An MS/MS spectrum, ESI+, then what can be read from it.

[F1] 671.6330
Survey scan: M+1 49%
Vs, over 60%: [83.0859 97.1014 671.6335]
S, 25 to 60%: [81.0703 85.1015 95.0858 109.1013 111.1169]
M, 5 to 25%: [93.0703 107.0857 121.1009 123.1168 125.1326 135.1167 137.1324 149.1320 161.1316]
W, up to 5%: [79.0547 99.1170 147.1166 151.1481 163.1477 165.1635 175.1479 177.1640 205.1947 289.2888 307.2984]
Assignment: Best ion formula, uncertain: C45H83O3+. Another ion of the same compound would help confirm this. Retention 18.4 min. CE 25.
Peaks:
- 671.6335 precursor
- 289.2888 C21H37+
- 205.1947 C15H25+
- 177.1640 C13H21+
- 175.1479 C13H19+
- 165.1635 C12H21+
- 163.1477 C12H19+
- 151.1481 C11H19+
- 149.1320 C11H17+
- 147.1166 C11H15+
- 137.1324 C10H17+
- 135.1167 C10H15+
- 125.1326 C9H17+
- 123.1168 C9H15+
- 121.1009 C9H13+
- 111.1169 C8H15+
- 109.1013 C8H13+
- 107.0857 C8H11+
- 99.1170 C7H15+
- 97.1014 C7H13+
- 95.0858 C7H11+
- 93.0703 C7H9+
- 85.1015 C6H13+
- 83.0859 C6H11+
- 81.0703 C6H9+
- 79.0547 C6H7+

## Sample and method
Source: Homo sapiens
MS platform: ABI Sciex 6600 TripleTOF
Material: Cultured cells
Strain: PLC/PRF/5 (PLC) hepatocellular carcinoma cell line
Genotype: circLARP2 knockout
Sample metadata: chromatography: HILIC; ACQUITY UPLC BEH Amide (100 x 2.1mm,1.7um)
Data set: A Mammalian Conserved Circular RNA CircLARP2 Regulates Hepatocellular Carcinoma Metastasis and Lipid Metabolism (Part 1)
